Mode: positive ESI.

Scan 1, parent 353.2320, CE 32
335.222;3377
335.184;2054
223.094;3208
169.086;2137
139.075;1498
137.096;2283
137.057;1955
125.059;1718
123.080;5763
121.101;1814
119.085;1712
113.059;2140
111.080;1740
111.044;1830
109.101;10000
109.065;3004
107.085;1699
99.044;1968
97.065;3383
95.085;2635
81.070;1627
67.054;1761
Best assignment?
Composition C20H33O5+; not identified further. Estimated probability 0.98. RT 1.6 min.
Assigned peaks: 67.054: C5H7+ | 81.070: C6H9+ | 95.085: C7H11+ | 97.065: C6H9O+ | 99.044: C5H7O2+ | 107.085: C8H11+ | 109.065: C7H9O+ | 109.101: C8H13+ | 111.044: C6H7O2+ | 111.080: C7H11O+ | 113.059: C6H9O2+ | 119.085: C9H11+ | 125.059: C7H9O2+ | 137.096: C9H13O+ | 139.075: C8H11O2+ | 169.086: C9H13O3+ (loss of C11H20O2) | 335.222: C20H31O4+ (loss of H2O)

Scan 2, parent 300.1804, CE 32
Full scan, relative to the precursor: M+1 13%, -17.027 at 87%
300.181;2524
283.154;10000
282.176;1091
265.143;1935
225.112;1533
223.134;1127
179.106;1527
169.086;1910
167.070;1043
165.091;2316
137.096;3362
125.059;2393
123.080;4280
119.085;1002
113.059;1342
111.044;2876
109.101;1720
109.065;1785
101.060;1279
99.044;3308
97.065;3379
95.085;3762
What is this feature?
Likely formula C15H22O5 ([M+NH4]+, ion C15H26NO5+). Estimated probability 0.89. RT 1.7 min.
Assigned peaks: 95.085: C7H11+ | 97.065: C6H9O+ | 99.044: C5H7O2+ | 101.060: C5H9O2+ (loss of C10H17NO3) | 109.065: C7H9O+ (loss of C8H17NO4) | 109.101: C8H13+ (loss of C7H13NO5) | 111.044: C6H7O2+ (loss of C9H19NO3) | 113.059: C6H9O2+ (loss of C9H17NO3) | 119.085: C9H11+ (loss of C6H15NO5) | 125.059: C7H9O2+ (loss of C8H17NO3) | 137.096: C9H13O+ (loss of C6H13NO4) | 165.091: C10H13O2+ (loss of C5H13NO3) | 167.070: C9H11O3+ (loss of C6H15NO2) | 169.086: C9H13O3+ (loss of C6H13NO2) | 179.106: C11H15O2+ (loss of C4H11NO3) | 223.134: C13H19O3+ (loss of C2H7NO2) | 225.112: C12H17O4+ (loss of C3H9NO) | 265.143: C15H21O4+ (loss of H2O + NH3) | 283.154: C15H23O5+ (loss of NH3) | 300.181: precursor

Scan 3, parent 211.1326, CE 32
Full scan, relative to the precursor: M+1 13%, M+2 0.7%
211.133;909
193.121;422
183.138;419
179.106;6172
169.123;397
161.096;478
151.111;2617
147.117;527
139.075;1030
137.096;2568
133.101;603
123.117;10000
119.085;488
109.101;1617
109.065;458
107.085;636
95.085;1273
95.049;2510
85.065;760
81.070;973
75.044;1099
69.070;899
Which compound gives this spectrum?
Composition C12H19O3+; not identified further. Estimated probability 1.00. RT 1.7 min.
Assigned peaks: 69.070: C5H9+ (loss of C7H10O3) | 75.044: C3H7O2+ (loss of C9H12O) | 81.070: C6H9+ (loss of C6H10O3) | 85.065: C5H9O+ (loss of C7H10O2) | 95.049: C6H7O+ (loss of C6H12O2) | 95.085: C7H11+ (loss of C5H8O3) | 107.085: C8H11+ (loss of C4H8O3) | 109.065: C7H9O+ (loss of C5H10O2) | 109.101: C8H13+ (loss of C4H6O3) | 119.085: C9H11+ (loss of C3H8O3) | 133.101: C10H13+ (loss of C2H6O3) | 137.096: C9H13O+ (loss of C3H6O2) | 139.075: C8H11O2+ (loss of C4H8O) | 147.117: C11H15+ (loss of CH2O2 + H2O) | 151.111: C10H15O+ (loss of C2H4O2) | 161.096: C11H13O+ (loss of CH6O2) | 179.106: C11H15O2+ (loss of CH4O) | 183.138: C11H19O2+ (loss of CO) | 193.121: C12H17O2+ (loss of H2O) | 211.133: precursor

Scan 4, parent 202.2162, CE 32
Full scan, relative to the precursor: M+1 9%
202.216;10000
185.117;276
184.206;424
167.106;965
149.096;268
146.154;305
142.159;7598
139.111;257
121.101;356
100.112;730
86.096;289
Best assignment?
Likely formula C12H27NO ([M+H]+, ion C12H28NO+). Estimated probability 0.93. RT 1.7 min.
Structure candidates for C12H27NO [M+H]+, most likely first: 4-(dibutylamino)butan-2-ol, CCCCN(CCCC)CCC(C)O (in silico), p=16% | something else, p=84%
Assigned peaks: 100.112: C6H14N+ (loss of C6H14O) | 142.159: C9H20N+ (loss of C3H8O) | 146.154: C8H20NO+ (loss of C4H8) | 184.206: C12H26N+ (loss of H2O) | 202.216: precursor

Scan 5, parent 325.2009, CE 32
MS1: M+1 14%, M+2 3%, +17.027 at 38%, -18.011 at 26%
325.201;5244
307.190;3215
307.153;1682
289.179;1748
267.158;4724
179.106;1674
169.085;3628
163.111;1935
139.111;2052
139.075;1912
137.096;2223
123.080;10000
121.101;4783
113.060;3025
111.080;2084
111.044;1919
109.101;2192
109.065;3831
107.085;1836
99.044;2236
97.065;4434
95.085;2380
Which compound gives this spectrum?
Composition C18H29O5+; not identified further. Estimated probability 0.99. RT 1.7 min.
Assigned peaks: 95.085: C7H11+ | 97.065: C6H9O+ | 99.044: C5H7O2+ | 107.085: C8H11+ | 109.065: C7H9O+ | 109.101: C8H13+ | 111.044: C6H7O2+ | 111.080: C7H11O+ | 113.060: C6H9O2+ | 137.096: C9H13O+ (loss of C9H16O4) | 139.075: C8H11O2+ (loss of C10H18O3) | 139.111: C9H15O+ (loss of C9H14O4) | 163.111: C11H15O+ (loss of C7H14O4) | 169.085: C9H13O3+ (loss of C9H16O2) | 179.106: C11H15O2+ (loss of C7H14O3) | 267.158: C15H23O4+ (loss of C3H6O) | 289.179: C18H25O3+ (loss of 2 H2O) | 307.190: C18H27O4+ (loss of H2O) | 325.201: precursor

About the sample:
Organism: Mus musculus
MS platform: Thermo Q Exactive HF hybrid Orbitrap
Material: liver
Medium: standard chow diet
Dataset: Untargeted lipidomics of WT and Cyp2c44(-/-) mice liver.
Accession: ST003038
